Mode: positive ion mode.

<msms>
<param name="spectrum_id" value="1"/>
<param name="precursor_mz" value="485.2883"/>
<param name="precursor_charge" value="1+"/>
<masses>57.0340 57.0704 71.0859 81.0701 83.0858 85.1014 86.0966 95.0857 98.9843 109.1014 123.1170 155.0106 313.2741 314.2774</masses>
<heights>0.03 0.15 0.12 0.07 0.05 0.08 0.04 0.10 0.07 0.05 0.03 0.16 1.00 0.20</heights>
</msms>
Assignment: Assigned ions: 313.2741 C19H37O3+, 155.0106 C3H8O5P+, 109.1014 C8H13+. [M+H]+ of C22H45O9P. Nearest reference: LPG 16:0; the fit is partial. The spectrum gives chain length, not branching or attachment site. Compound class: lysophosphatidylglycerol. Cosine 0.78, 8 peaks. Elutes at 315 s.

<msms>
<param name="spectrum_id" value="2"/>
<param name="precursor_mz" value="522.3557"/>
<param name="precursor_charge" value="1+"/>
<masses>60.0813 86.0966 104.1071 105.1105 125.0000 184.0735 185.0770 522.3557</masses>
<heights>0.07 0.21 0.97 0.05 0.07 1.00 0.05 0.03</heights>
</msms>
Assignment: Main product ions: 184.0735 C5H15NO4P+, 104.1071 C5H14NO+, 86.0966 C5H12N+. Lipid: LPC 18:1 (C26H52NO7P, [M+H]+). Elutes at 317 s.

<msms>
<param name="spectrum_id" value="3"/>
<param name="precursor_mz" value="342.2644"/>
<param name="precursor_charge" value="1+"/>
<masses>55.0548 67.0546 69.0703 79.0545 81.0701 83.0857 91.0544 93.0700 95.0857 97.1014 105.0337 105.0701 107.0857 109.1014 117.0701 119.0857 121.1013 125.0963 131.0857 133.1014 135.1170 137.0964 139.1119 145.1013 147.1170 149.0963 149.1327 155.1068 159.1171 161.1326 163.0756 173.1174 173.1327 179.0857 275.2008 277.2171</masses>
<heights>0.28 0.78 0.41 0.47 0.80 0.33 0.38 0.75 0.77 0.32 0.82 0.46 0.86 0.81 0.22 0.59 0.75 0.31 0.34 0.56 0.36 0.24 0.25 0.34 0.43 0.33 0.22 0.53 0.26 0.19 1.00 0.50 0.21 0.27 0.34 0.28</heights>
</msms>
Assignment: Assigned ions: 163.0756 C10H11O2+, 109.1014 C8H13+, 107.0857 C8H11+, 105.0337 C7H5O+. Composition C19H36NO4+; not identified further. Elutes at 318 s.

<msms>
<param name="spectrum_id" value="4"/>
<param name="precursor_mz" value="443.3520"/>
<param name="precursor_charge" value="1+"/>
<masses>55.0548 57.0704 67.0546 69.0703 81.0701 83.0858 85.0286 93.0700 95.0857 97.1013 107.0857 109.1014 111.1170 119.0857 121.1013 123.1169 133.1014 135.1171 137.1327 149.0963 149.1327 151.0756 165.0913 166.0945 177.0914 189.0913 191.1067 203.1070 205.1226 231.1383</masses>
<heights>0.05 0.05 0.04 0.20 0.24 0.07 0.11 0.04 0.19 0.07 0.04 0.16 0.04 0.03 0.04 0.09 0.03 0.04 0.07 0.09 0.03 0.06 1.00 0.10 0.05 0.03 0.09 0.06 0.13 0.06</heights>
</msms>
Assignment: Composition C29H47O3+; not identified further. Likely class: Prenol lipids. Elutes at 320 s.
Possible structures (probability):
13'-carboxy-alpha-tocopherol, Cc1c(C)c2c(c(C)c1O)CCC(C)(CCCC(C)CCCC(C)CCCC(C)C(=O)O)O2 as [M+H-H2O]+, p=0.14
CC(C)=CCCC(C)=CCCC(C)=CCCC(C)(O)CCc1c(C)c(O)c(C)c(C)c1O as [M+H]+, p=0.13
something else, p=0.73

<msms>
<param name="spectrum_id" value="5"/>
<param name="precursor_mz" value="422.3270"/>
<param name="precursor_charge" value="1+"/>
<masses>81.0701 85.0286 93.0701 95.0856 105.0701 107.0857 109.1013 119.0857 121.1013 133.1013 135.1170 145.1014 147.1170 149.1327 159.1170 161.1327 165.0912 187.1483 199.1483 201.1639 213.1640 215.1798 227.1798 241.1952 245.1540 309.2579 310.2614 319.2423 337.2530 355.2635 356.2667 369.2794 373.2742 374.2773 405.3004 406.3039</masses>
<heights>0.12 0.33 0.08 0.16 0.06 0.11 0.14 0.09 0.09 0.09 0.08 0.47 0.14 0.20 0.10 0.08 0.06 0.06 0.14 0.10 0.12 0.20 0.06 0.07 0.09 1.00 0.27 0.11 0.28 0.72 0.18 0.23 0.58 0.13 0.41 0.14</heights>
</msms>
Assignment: Peaks explained: 355.2635 C24H35O2+, 309.2579 C23H33+. Composition C25H44NO4+; not identified further. Elutes at 321 s.

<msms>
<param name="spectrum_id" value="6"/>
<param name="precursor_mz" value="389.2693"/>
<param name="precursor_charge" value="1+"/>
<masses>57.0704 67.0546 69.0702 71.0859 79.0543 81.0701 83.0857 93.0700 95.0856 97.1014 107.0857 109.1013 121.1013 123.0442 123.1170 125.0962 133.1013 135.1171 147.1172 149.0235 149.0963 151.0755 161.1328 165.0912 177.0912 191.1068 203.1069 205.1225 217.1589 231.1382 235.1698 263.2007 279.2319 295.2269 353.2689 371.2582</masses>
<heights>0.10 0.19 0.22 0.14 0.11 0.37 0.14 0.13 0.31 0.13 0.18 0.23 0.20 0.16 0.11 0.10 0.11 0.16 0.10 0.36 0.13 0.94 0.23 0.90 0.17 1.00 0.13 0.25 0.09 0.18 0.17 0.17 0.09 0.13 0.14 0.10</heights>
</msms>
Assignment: Assigned ions: 191.1068 C12H15O2+, 151.0755 C9H11O2+. Composition C24H37O4+; not identified further. Elutes at 322 s.

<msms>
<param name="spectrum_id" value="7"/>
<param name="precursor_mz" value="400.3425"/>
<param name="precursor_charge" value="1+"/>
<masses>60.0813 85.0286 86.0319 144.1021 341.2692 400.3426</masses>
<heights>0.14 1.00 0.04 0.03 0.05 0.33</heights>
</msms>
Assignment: Composition C23H46NO4+; not identified further. Likely class: Fatty Acyls. Elutes at 322 s.

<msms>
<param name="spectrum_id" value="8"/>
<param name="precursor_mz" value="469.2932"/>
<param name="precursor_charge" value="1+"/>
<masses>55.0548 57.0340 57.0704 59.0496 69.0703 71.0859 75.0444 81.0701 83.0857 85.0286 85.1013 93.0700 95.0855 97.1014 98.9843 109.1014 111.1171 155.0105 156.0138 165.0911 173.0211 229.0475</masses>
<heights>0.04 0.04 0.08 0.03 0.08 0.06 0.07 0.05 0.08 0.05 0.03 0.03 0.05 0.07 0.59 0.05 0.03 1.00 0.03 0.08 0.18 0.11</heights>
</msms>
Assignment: Fragment formulas: 173.0211 C3H10O6P+, 155.0105 C3H8O5P+, 98.9843 H4O4P+. [M+H]+ of LPG O-16:1, C22H45O8P. Elutes at 325 s.

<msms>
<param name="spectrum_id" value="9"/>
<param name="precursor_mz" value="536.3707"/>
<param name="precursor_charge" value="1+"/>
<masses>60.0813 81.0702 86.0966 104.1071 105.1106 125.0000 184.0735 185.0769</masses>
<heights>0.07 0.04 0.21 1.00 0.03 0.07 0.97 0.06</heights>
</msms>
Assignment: Fragment formulas: 184.0735 C5H15NO4P+, 104.1071 C5H14NO+, 86.0966 C5H12N+, 60.0813 C3H10N+. lysophosphatidylcholine; LPC 19:1; C27H54NO7P; [M+H]+. Double-bond position and branching are not determined. Elutes at 328 s.

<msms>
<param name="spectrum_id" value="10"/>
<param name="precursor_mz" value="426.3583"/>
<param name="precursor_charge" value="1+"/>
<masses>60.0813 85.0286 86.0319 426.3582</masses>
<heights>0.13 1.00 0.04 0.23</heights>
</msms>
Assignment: Fragment formulas: 85.0286 C4H5O2+, 60.0813 C3H10N+. Composition C25H48NO4+; not identified further. Likely class: Fatty Acyls. Elutes at 329 s.

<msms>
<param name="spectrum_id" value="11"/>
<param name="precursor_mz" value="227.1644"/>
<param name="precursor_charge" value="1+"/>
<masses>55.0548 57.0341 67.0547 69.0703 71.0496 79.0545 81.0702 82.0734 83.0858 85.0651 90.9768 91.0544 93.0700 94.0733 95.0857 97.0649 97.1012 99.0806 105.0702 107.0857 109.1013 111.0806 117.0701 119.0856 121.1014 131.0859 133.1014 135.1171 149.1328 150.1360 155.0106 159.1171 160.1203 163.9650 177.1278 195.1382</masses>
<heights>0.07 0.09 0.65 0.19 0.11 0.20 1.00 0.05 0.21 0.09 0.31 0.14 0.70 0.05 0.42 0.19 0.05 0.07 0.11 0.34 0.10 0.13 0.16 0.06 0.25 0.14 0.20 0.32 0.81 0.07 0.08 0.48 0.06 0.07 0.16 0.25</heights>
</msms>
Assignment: Main product ions: 149.1328 C11H17+, 93.0700 C7H9+, 81.0702 C6H9+. Likely formula C13H22O3 ([M+H]+, ion C13H23O3+). Elutes at 329 s.

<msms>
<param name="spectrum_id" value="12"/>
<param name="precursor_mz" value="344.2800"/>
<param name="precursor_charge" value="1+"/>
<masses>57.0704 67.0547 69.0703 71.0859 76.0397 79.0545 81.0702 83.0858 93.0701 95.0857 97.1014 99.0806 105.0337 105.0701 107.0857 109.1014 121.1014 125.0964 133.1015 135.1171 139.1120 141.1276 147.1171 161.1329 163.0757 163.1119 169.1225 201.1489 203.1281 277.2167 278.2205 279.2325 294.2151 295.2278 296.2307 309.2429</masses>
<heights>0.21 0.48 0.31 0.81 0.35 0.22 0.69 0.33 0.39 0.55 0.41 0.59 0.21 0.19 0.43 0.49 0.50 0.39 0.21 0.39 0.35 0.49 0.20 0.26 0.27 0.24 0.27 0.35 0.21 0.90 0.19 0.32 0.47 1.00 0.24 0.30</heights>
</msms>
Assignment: Peaks explained: 295.2278 C18H31O3+, 277.2167 C18H29O2+, 71.0859 C5H11+. Composition C19H38NO4+; not identified further. Likely class: Fatty Acyls. Elutes at 339 s.

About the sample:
Species: Mus musculus
Acquired on: Q Exactive
Method: C18 positive mode DDA Q Exactive
Material: feces
Study: Maternal Infant Mouse Antibiotics
Keywords: antibiotics, milk
